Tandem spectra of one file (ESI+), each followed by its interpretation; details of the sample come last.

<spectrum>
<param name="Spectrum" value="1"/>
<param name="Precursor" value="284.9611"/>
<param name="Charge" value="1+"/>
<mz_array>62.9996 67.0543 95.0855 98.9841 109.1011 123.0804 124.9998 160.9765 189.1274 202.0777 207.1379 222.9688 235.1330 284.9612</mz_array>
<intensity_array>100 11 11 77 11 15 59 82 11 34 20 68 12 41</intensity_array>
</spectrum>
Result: Tentative: Tris(2-chloroethyl) phosphate (C6H12Cl3O4P, [M+H]+), O=P(OCCCl)(OCCCl)OCCCl, or a close isomer. Belongs to Organic acids and derivatives > Organic phosphoric acids and derivatives. RT = 418 s

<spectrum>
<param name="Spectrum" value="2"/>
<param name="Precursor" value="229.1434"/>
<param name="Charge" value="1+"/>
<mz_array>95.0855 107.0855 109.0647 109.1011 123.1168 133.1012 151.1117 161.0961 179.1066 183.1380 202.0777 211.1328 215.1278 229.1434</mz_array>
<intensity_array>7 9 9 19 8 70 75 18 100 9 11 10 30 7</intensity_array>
<label>"C7H11+" "C8H11+" "C7H9O+" "C8H13+" "" "C10H13+ (loss of C2H8O4)" "C10H15O+ (loss of C2H6O3)" "C11H13O+ (loss of CH8O3)" "C11H15O2+ (loss of CH6O2)" "C11H19O2+ (loss of CH2O2)" "" "C12H19O3+ (loss of H2O)" "C11H19O4+ (loss of CH2)" "C12H21O4+ precursor"</label>
</spectrum>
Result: Ion C12H21O4+, likely [M+H]+ of C12H20O4; structure open. Estimated probability 0.98. RT = 425 s

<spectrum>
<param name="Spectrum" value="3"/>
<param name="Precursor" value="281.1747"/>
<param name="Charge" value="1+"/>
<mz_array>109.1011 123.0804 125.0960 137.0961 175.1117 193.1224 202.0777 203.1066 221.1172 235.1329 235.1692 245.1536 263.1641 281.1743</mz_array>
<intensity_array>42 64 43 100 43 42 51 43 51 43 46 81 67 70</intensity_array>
<label>"C8H13+" "" "C8H13O+" "" "C12H15O+" "C12H17O2+ (loss of C4H8O2)" "" "C13H15O2+ (loss of C3H10O2)" "C13H17O3+ (loss of C3H8O)" "C14H19O3+ (loss of C2H6O)" "C15H23O2+ (loss of CH2O2)" "C16H21O2+ (loss of 2 H2O)" "C16H23O3+ (loss of H2O)" "C16H25O4+ precursor"</label>
</spectrum>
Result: Best ion formula, uncertain: C16H25O4+. Estimated probability 0.79. RT = 403 s

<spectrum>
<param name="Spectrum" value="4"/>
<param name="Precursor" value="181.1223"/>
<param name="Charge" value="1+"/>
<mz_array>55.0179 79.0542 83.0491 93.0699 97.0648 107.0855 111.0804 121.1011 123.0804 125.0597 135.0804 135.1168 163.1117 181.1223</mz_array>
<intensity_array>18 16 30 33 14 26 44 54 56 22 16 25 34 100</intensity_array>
<label>"C3H3O+" "C6H7+" "C5H7O+ (loss of C6H10O)" "C7H9+ (loss of C4H8O2)" "C6H9O+ (loss of C5H8O)" "C8H11+ (loss of C3H6O2)" "C7H11O+ (loss of C4H6O)" "" "" "C7H9O2+ (loss of C4H8)" "C9H11O+ (loss of C2H6O)" "C10H15+ (loss of CH2O2)" "C11H15O+ (loss of H2O)" "C11H17O2+ precursor"</label>
</spectrum>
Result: Ion formula C11H17O2+; adduct and structure open. Estimated probability 1.00. RT = 419 s

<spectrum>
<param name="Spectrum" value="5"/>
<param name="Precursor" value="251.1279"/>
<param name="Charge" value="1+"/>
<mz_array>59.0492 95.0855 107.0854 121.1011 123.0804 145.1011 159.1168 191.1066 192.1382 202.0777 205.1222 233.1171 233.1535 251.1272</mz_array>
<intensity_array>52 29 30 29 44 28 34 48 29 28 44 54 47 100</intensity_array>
<label>"C3H7O+" "C7H11+" "C8H11+" "" "" "C11H13+" "C12H15+ (loss of C2H4O4)" "C12H15O2+ (loss of C2H4O2)" "" "" "C13H17O2+ (loss of CH2O2)" "C14H17O3+ (loss of H2O)" "" "C14H19O4+ precursor"</label>
</spectrum>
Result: Ion formula C14H19O4+; adduct and structure open. Estimated probability 1.00. RT = 395 s

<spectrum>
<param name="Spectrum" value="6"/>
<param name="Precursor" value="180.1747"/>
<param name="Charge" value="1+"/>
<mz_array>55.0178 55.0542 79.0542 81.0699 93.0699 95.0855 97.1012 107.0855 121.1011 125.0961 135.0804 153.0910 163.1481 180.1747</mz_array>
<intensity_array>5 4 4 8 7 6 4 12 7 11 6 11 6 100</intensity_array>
<label>"" "C4H7+" "C6H7+" "C6H9+ (loss of C6H13N)" "C7H9+ (loss of C5H13N)" "C7H11+ (loss of C5H11N)" "C7H13+ (loss of C5H9N)" "C8H11+ (loss of C4H11N)" "" "" "" "" "C12H19+ (loss of NH3)" "C12H22N+ precursor"</label>
</spectrum>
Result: Ion formula C12H22N+; adduct and structure open. May be an in-source fragment. Estimated probability 0.91. RT = 407 s

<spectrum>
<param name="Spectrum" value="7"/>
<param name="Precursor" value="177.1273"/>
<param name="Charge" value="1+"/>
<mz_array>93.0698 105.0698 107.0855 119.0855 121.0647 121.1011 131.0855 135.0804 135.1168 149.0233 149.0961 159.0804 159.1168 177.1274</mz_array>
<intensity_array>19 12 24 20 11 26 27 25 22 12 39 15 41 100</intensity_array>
<label>"C7H9+ (loss of C5H8O)" "C8H9+ (loss of C4H8O)" "C8H11+ (loss of C4H6O)" "C9H11+ (loss of C3H6O)" "C8H9O+ (loss of C4H8)" "" "C10H11+ (loss of C2H6O)" "C9H11O+ (loss of C3H6)" "C10H15+ (loss of C2H2O)" "" "C10H13O+ (loss of C2H4)" "" "C12H15+ (loss of H2O)" "C12H17O+ precursor"</label>
</spectrum>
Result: Ion formula C12H17O+; adduct and structure open. Estimated probability 1.00. RT = 398 s

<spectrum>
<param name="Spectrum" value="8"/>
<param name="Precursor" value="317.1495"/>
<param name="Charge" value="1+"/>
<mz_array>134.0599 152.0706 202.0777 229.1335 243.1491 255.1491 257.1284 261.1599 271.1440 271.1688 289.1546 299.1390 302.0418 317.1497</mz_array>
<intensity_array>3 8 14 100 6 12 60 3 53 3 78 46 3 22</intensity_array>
<label>"" "C8H10NO2+" "" "C14H17N2O+ (loss of C3H4O3)" "C15H19N2O+ (loss of C2H2O3)" "C16H19N2O+ (loss of CH2O3)" "C15H17N2O2+ (loss of C2H4O2)" "" "C16H19N2O2+ (loss of CH2O2)" "" "C16H21N2O3+ (loss of CO)" "C17H19N2O3+ (loss of H2O)" "" "C17H21N2O4+ precursor"</label>
</spectrum>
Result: Ion C17H21N2O4+, likely [M+H]+ of C17H20N2O4; structure open. Likely class: Tetrapyrroles and derivatives. Estimated probability 0.86. RT = 405 s.
Ranked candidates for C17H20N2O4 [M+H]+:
0.11 CCC1=C(C)C(=O)NC1=Cc1[nH]c(C=O)c(CCC(=O)O)c1C (in silico)
0.05 CCC1=C(C)C(=Cc2[nH]c(C=O)c(CCC(=O)O)c2C)NC1=O (in silico)
0.84 not listed

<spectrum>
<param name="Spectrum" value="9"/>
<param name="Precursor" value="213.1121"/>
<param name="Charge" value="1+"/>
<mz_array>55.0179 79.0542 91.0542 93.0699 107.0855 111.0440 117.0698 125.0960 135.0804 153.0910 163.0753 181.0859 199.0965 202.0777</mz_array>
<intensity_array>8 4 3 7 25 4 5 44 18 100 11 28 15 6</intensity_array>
<label>"C3H3O+" "" "" "C7H9+" "C8H11+" "" "C9H9+ (loss of C2H8O4)" "C8H13O+ (loss of C3H4O3)" "C9H11O+ (loss of C2H6O3)" "C9H13O2+ (loss of C2H4O2)" "C10H11O2+ (loss of CH6O2)" "C10H13O3+ (loss of CH4O)" "C10H15O4+ (loss of CH2)" ""</label>
</spectrum>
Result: Ion C11H17O4+, likely [M+H]+ of C11H16O4; structure open. Estimated probability 0.93. RT = 408 s

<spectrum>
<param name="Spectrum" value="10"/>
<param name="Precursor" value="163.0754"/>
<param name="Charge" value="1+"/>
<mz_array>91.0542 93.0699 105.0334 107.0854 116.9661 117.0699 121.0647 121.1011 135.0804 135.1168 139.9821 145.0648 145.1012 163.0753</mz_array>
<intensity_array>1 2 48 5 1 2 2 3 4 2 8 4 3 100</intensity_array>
<label>"" "" "C7H5O+ (loss of C3H6O)" "C8H11+ (loss of C2O2)" "" "" "" "" "C9H11O+ (loss of CO)" "" "" "C10H9O+ (loss of H2O)" "" "C10H11O2+ precursor"</label>
</spectrum>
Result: Ion formula C10H11O2+; adduct and structure open. Estimated probability 1.00. RT = 403 s.
Ranked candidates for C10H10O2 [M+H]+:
0.21 Allyl benzoate, C=CCOC(=O)c1ccccc1
0.10 Benzoylacetone, CC(=O)CC(=O)c1ccccc1
0.06 cyclopropyl benzoate, O=C(OC1CC1)c1ccccc1
0.63 not listed

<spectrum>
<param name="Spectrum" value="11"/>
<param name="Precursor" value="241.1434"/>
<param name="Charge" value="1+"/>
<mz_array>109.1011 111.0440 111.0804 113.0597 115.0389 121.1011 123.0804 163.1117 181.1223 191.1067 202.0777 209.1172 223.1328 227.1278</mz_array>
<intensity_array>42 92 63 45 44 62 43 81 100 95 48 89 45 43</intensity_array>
<label>"C8H13+" "C6H7O2+" "C7H11O+" "C6H9O2+" "C5H7O3+" "" "" "C11H15O+ (loss of C2H6O3)" "C11H17O2+ (loss of C2H4O2)" "C12H15O2+ (loss of CH6O2)" "" "C12H17O3+ (loss of CH4O)" "C13H19O3+ (loss of H2O)" "C12H19O4+ (loss of CH2)"</label>
</spectrum>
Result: Ion C13H21O4+, likely [M+H]+ of C13H20O4; structure open. Estimated probability 0.77. RT = 401 s

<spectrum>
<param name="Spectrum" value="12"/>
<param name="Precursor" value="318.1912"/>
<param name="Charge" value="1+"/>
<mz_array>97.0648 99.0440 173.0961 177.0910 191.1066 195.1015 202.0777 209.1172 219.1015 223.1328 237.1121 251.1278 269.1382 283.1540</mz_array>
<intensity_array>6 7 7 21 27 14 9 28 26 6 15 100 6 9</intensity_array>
<label>"C6H9O+" "C5H7O2+" "C12H13O+" "" "C12H15O2+" "" "" "C12H17O3+" "C13H15O3+ (loss of C2H13NO3)" "C13H19O3+ (loss of C2H9NO3)" "C13H17O4+ (loss of C2H11NO2)" "C14H19O4+ (loss of CH9NO2)" "C14H21O5+ (loss of CH7NO)" "C15H23O5+ (loss of H2O + NH3)"</label>
</spectrum>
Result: Ion C15H28NO6+, likely [M+NH4]+ of C15H24O6; structure open. Estimated probability 0.98. RT = 425 s

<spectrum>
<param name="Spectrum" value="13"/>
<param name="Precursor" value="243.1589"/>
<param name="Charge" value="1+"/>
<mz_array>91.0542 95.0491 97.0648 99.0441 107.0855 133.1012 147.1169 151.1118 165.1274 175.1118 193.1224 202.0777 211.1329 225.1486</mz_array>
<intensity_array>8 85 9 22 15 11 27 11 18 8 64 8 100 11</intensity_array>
<label>"C7H7+" "C6H7O+" "C6H9O+" "" "C8H11+" "C10H13+" "C11H15+ (loss of C2H8O4)" "C10H15O+ (loss of C3H8O3)" "C11H17O+ (loss of C2H6O3)" "C12H15O+ (loss of CH8O3)" "C12H17O2+ (loss of CH6O2)" "" "C12H19O3+ (loss of CH4O)" "C13H21O3+ (loss of H2O)"</label>
</spectrum>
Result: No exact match. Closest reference: Methyl jasmonate, CCC=CCC1C(=O)CCC1CC(=O)OC ([M+H]+ 225.1485), shifted by +18.0106 (+H2O). That gives C13H23O4+. The formula is firmer than the structure. RT = 429 s

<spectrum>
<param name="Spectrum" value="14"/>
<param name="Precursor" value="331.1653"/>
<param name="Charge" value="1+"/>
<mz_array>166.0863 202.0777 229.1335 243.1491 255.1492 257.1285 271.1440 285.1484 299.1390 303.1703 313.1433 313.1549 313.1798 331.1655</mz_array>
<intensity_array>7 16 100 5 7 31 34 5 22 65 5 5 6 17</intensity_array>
<label>"C9H12NO2+" "" "C14H17N2O+" "C15H19N2O+ (loss of C3H4O3)" "C16H19N2O+ (loss of C2H4O3)" "C15H17N2O2+ (loss of C3H6O2)" "C16H19N2O2+ (loss of C2H4O2)" "" "C17H19N2O3+ (loss of CH4O)" "C17H23N2O3+ (loss of CO)" "" "C18H21N2O3+ (loss of H2O)" "" "C18H23N2O4+ precursor"</label>
</spectrum>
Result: Ion C18H23N2O4+, likely [M+H]+ of C18H22N2O4; structure open. Estimated probability 0.84. RT = 414 s.
Ranked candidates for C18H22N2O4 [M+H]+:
0.30 CCC1=C(C)C(=O)NC1=Cc1[nH]c(C=O)c(CCC(=O)OC)c1C
0.05 CCC1=C(C)C(=Cc2[nH]c(C=O)c(CCC(=O)OC)c2C)NC1=O
0.65 not listed

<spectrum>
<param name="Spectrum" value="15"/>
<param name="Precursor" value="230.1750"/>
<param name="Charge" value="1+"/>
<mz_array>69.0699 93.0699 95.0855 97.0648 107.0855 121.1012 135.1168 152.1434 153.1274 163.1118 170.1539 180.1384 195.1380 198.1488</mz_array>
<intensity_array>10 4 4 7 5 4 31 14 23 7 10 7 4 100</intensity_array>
<label>"C5H9+" "C7H9+" "C7H11+" "C6H9O+" "C8H11+" "" "C10H15+ (loss of C2H9NO3)" "C10H18N+ (loss of C2H6O3)" "C10H17O+ (loss of C2H7NO2)" "C11H15O+ (loss of CH9NO2)" "C10H20NO+ (loss of C2H4O2)" "C11H18NO+ (loss of CH6O2)" "C12H19O2+ (loss of H2O + NH3)" "C11H20NO2+ (loss of CH4O)"</label>
</spectrum>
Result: Ion C12H24NO3+, likely [M+H]+ of C12H23NO3; structure open. Likely class: Fatty Acyls. Estimated probability 1.00. RT = 415 s

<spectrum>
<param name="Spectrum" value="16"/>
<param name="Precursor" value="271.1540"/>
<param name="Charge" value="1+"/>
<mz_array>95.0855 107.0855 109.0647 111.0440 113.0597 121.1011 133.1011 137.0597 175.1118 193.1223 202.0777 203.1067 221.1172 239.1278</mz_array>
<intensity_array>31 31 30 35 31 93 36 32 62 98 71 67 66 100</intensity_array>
<label>"C7H11+" "C8H11+" "C7H9O+" "C6H7O2+" "C6H9O2+" "" "C10H13+" "C8H9O2+" "C12H15O+ (loss of C2H8O4)" "C12H17O2+ (loss of C2H6O3)" "" "C13H15O2+ (loss of CH8O3)" "C13H17O3+ (loss of CH6O2)" "C13H19O4+ (loss of CH4O)"</label>
</spectrum>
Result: Ion C14H23O5+, likely [M+H]+ of C14H22O5; structure open. Estimated probability 0.93. RT = 397 s

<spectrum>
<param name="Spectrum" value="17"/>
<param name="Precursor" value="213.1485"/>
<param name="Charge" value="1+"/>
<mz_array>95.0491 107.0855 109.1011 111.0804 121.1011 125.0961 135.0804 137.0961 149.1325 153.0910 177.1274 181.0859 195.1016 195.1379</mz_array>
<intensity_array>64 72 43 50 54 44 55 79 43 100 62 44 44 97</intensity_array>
<label>"C6H7O+" "C8H11+" "C8H13+" "C7H11O+" "" "C8H13O+ (loss of C4H8O2)" "C9H11O+ (loss of C3H10O2)" "" "C11H17+ (loss of CH2O2 + H2O)" "C9H13O2+ (loss of C3H8O)" "C12H17O+ (loss of 2 H2O)" "" "" "C12H19O2+ (loss of H2O)"</label>
</spectrum>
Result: Ion formula C12H21O3+; adduct and structure open. Estimated probability 1.00. RT = 405 s

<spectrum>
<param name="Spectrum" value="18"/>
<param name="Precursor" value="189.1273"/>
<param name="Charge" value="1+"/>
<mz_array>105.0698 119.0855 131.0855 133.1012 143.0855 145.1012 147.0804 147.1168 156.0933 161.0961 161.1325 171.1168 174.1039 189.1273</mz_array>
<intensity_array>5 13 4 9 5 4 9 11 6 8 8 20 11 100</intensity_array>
<label>"C8H9+ (loss of C5H8O)" "C9H11+ (loss of C4H6O)" "C10H11+ (loss of C3H6O)" "C10H13+ (loss of C3H4O)" "C11H11+ (loss of C2H6O)" "C11H13+ (loss of C2H4O)" "C10H11O+ (loss of C3H6)" "C11H15+ (loss of C2H2O)" "C12H12+•" "C11H13O+ (loss of C2H4)" "C12H17+ (loss of CO)" "C13H15+ (loss of H2O)" "C12H14O+•" "C13H17O+ precursor"</label>
</spectrum>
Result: Ion formula C13H17O+; adduct and structure open. Estimated probability 1.00. RT = 427 s

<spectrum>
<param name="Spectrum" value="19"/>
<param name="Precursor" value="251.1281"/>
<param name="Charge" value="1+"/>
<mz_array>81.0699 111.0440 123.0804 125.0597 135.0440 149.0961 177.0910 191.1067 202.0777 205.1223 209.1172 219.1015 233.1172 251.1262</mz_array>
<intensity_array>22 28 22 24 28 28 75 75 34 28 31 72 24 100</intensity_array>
<label>"C6H9+" "C6H7O2+" "" "C7H9O2+" "C8H7O2+" "C10H13O+" "C11H13O2+ (loss of C3H6O2)" "C12H15O2+ (loss of C2H4O2)" "" "C13H17O2+ (loss of CH2O2)" "C12H17O3+ (loss of C2H2O)" "C13H15O3+ (loss of CH4O)" "C14H17O3+ (loss of H2O)" "C14H19O4+ precursor"</label>
</spectrum>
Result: Ion formula C14H19O4+; adduct and structure open. Estimated probability 1.00. RT = 424 s

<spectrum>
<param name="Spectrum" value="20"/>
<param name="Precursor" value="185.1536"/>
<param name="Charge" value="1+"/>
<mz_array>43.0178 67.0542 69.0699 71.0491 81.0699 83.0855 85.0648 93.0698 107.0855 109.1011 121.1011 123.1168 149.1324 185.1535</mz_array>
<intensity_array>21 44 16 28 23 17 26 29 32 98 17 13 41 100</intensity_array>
<label>"C2H3O+" "C5H7+" "C5H9+" "C4H7O+" "C6H9+" "C6H11+" "C5H9O+" "C7H9+ (loss of C4H12O2)" "C8H11+ (loss of C3H10O2)" "C8H13+ (loss of C3H8O2)" "" "" "C11H17+ (loss of 2 H2O)" "C11H21O2+ precursor"</label>
</spectrum>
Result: Ion C11H21O2+, likely [M+H]+ of C11H20O2; structure open. Estimated probability 0.93. RT = 431 s

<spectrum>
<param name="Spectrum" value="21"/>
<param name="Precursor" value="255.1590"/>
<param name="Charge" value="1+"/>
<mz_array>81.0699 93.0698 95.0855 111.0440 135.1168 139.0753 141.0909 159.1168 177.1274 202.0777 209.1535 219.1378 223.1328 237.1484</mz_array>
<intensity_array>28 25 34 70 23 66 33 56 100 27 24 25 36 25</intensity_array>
<label>"C6H9+" "C7H9+" "C7H11+" "C6H7O2+" "C10H15+" "C8H11O2+" "C8H13O2+" "C12H15+ (loss of C2H8O4)" "C12H17O+ (loss of C2H6O3)" "" "C13H21O2+ (loss of CH2O2)" "C14H19O2+ (loss of 2 H2O)" "C13H19O3+ (loss of CH4O)" "C14H21O3+ (loss of H2O)"</label>
</spectrum>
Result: Ion formula C14H23O4+; adduct and structure open. Estimated probability 0.99. RT = 424 s

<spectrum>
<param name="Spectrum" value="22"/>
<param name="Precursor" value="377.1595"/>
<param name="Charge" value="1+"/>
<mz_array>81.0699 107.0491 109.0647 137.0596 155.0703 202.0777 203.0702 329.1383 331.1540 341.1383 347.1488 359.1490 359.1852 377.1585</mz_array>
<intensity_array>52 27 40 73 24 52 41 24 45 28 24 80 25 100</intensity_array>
<label>"C6H9+" "C7H7O+" "C7H9O+" "C8H9O2+" "C8H11O3+" "" "C12H11O3+" "C19H21O5+ (loss of CH4O2)" "C19H23O5+ (loss of CH2O2)" "C20H21O5+ (loss of 2 H2O)" "C19H23O6+ (loss of CH2O)" "C20H23O6+ (loss of H2O)" "" "C20H25O7+ precursor"</label>
</spectrum>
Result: Ion formula C20H25O7+; adduct and structure open. Estimated probability 1.00. RT = 411 s

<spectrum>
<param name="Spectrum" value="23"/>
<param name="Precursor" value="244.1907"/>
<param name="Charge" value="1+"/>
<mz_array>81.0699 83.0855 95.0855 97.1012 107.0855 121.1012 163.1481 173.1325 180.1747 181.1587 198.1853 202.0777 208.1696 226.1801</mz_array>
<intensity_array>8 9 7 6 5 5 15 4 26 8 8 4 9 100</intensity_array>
<label>"C6H9+" "C6H11+" "C7H11+" "C7H13+" "C8H11+" "" "C12H19+ (loss of CH7NO3)" "C13H17+ (loss of H9NO3)" "C12H22N+ (loss of CH2O2 + H2O)" "C12H21O+ (loss of CH5NO2)" "C12H24NO+ (loss of CH2O2)" "" "C13H22NO+ (loss of 2 H2O)" "C13H24NO2+ (loss of H2O)"</label>
</spectrum>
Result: Ion C13H26NO3+, likely [M+H]+ of C13H25NO3; structure open. Likely class: Fatty Acyls. Estimated probability 0.99. RT = 407 s.
Ranked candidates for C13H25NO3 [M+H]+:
0.21 13-amino-13-oxotridecanoic acid, NC(=O)CCCCCCCCCCCC(=O)O (in silico)
0.79 not listed

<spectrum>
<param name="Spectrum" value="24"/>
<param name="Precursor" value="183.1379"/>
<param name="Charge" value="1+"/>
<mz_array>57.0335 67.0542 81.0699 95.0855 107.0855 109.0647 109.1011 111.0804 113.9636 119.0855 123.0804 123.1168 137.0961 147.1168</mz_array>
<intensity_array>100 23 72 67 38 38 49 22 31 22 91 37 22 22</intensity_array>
<label>"C3H5O+" "C5H7+" "C6H9+" "C7H11+ (loss of C4H8O2)" "C8H11+ (loss of C3H8O2)" "C7H9O+ (loss of C4H10O)" "C8H13+ (loss of C3H6O2)" "C7H11O+ (loss of C4H8O)" "" "C9H11+ (loss of C2H8O2)" "" "" "" "C11H15+ (loss of 2 H2O)"</label>
</spectrum>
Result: Ion C11H19O2+, likely [M+H]+ of C11H18O2; structure open. Estimated probability 0.85. RT = 420 s

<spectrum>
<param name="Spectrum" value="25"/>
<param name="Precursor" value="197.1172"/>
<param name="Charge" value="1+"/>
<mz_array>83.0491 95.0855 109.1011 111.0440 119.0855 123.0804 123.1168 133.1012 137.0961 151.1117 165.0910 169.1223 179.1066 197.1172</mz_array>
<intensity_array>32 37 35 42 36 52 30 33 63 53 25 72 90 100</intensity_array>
<label>"C5H7O+" "C7H11+" "C8H13+ (loss of C3H4O3)" "C6H7O2+ (loss of C5H10O)" "C9H11+ (loss of C2H6O3)" "" "" "C10H13+ (loss of CH2O2 + H2O)" "" "C10H15O+ (loss of CH2O2)" "C10H13O2+ (loss of CH4O)" "" "C11H15O2+ (loss of H2O)" "C11H17O3+ precursor"</label>
</spectrum>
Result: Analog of Walleminone (C=C1CC(O)C(O)C(C)C(=O)CC2C1CC2(C)C); mass difference -56.0626, -C4H8. That gives C11H16O3 ([M+H]+). The formula is firmer than the structure. RT = 430 s

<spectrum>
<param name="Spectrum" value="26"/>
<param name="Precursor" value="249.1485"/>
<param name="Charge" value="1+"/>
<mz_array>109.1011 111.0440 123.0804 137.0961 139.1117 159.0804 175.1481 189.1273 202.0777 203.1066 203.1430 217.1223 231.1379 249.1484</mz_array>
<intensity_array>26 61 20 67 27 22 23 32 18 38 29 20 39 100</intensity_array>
<label>"C8H13+" "C6H7O2+" "" "" "C9H15O+" "C11H11O+ (loss of C4H10O2)" "C13H19+ (loss of C2H2O3)" "C13H17O+ (loss of C2H4O2)" "" "C13H15O2+ (loss of C2H6O)" "C14H19O+ (loss of CH2O2)" "C14H17O2+ (loss of CH4O)" "C15H19O2+ (loss of H2O)" "C15H21O3+ precursor"</label>
</spectrum>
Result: Ion formula C15H21O3+; adduct and structure open. Estimated probability 1.00. RT = 402 s

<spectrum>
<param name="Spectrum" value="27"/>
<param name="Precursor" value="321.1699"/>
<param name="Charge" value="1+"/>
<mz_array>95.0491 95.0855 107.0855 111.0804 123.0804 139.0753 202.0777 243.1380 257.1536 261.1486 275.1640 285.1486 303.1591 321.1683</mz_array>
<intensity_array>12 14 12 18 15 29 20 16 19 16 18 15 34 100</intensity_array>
<label>"C6H7O+" "C7H11+" "C8H11+" "C7H11O+" "" "C8H11O2+" "" "C16H19O2+ (loss of C2H6O3)" "C17H21O2+ (loss of CH2O2 + H2O)" "C16H21O3+ (loss of C2H4O2)" "C17H23O3+ (loss of CH2O2)" "C18H21O3+ (loss of 2 H2O)" "C18H23O4+ (loss of H2O)" "C18H25O5+ precursor"</label>
</spectrum>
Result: Ion formula C18H25O5+; adduct and structure open. Estimated probability 1.00. RT = 414 s

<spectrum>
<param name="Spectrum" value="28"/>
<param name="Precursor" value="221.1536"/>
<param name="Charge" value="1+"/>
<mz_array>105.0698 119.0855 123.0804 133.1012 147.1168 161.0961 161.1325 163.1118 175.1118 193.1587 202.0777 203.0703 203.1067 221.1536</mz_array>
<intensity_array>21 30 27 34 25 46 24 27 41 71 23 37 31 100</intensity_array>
<label>"C8H9+" "C9H11+" "" "C10H13+ (loss of C4H8O2)" "C11H15+ (loss of C3H6O2)" "C11H13O+ (loss of C3H8O)" "C12H17+ (loss of C2H4O2)" "C11H15O+ (loss of C3H6O)" "C12H15O+ (loss of C2H6O)" "C13H21O+ (loss of CO)" "" "" "" "C14H21O2+ precursor"</label>
</spectrum>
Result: Ion formula C14H21O2+; adduct and structure open. Estimated probability 1.00. RT = 402 s

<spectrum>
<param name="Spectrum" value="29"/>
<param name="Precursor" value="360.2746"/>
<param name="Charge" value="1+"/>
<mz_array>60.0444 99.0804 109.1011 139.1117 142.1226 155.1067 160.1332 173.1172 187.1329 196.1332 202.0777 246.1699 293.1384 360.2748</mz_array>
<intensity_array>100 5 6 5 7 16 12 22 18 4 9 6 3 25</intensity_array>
<label>"C2H6NO+" "C6H11O+" "C8H13+" "C9H15O+" "C8H16NO+" "C9H15O2+" "C8H18NO2+" "C9H17O3+" "C10H19O3+" "C11H18NO2+" "" "C12H24NO4+" "" "C19H38NO5+ precursor"</label>
</spectrum>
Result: Ion C19H38NO5+, likely [M+H]+ of C19H37NO5; structure open. Estimated probability 0.85. RT = 397 s

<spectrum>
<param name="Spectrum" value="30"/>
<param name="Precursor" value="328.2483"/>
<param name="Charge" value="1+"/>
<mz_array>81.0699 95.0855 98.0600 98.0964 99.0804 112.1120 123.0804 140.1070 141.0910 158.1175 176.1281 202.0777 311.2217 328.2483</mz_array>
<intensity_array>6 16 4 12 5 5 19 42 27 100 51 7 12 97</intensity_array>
<label>"" "" "" "" "" "C7H14N+" "" "C8H14NO+" "" "C8H16NO2+" "C8H18NO3+" "" "" "C18H34NO4+ precursor"</label>
</spectrum>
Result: Level 3: C18H33NO4 | [M+H]+ | C(C)(C)CC1NC(=O)CCCCCCCC(C)OC(=O)CC1O or isomer. RT = 431 s

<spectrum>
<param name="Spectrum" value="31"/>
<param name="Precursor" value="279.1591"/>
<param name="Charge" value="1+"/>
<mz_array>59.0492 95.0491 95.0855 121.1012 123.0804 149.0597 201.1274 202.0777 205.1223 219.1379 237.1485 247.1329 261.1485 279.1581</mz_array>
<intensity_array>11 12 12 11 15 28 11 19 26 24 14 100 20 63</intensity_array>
<label>"C3H7O+" "C6H7O+" "C7H11+" "" "" "C9H9O2+" "C14H17O+ (loss of C2H6O3)" "" "C13H17O2+ (loss of C3H6O2)" "C14H19O2+ (loss of C2H4O2)" "C14H21O3+ (loss of C2H2O)" "C15H19O3+ (loss of CH4O)" "C16H21O3+ (loss of H2O)" "C16H23O4+ precursor"</label>
</spectrum>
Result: Ion formula C16H23O4+; adduct and structure open. Estimated probability 1.00. RT = 412 s

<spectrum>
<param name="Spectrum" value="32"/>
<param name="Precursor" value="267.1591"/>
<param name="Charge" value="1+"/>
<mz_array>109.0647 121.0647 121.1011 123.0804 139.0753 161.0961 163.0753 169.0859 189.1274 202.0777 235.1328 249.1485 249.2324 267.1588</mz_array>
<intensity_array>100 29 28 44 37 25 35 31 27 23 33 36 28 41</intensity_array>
<label>"C7H9O+" "C8H9O+" "" "" "C8H11O2+" "C11H13O+" "C10H11O2+" "C9H13O3+ (loss of C6H10O)" "C13H17O+ (loss of C2H6O3)" "" "C14H19O3+ (loss of CH4O)" "C15H21O3+ (loss of H2O)" "" "C15H23O4+ precursor"</label>
</spectrum>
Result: Ion formula C15H23O4+; adduct and structure open. Estimated probability 1.00. RT = 405 s

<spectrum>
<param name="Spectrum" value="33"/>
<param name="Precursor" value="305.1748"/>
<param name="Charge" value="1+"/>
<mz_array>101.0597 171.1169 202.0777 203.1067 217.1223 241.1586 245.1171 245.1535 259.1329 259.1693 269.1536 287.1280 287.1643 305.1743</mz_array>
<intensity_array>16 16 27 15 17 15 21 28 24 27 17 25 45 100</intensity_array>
<label>"C5H9O2+" "C13H15+" "" "C13H15O2+" "C14H17O2+ (loss of C4H8O2)" "C17H21O+ (loss of CH2O2 + H2O)" "C15H17O3+ (loss of C3H8O)" "C16H21O2+ (loss of C2H4O2)" "C16H19O3+ (loss of C2H6O)" "C17H23O2+ (loss of CH2O2)" "C18H21O2+ (loss of 2 H2O)" "" "C18H23O3+ (loss of H2O)" "C18H25O4+ precursor"</label>
</spectrum>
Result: Ion formula C18H25O4+; adduct and structure open. Estimated probability 1.00. RT = 404 s

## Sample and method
Mass spectrometer: Orbitrap Exploris 120
Preparation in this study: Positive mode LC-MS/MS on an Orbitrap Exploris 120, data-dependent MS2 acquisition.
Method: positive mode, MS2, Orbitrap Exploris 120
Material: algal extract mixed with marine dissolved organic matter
Data set: DOM Interlab LCMS Study - Lab 19
Accession: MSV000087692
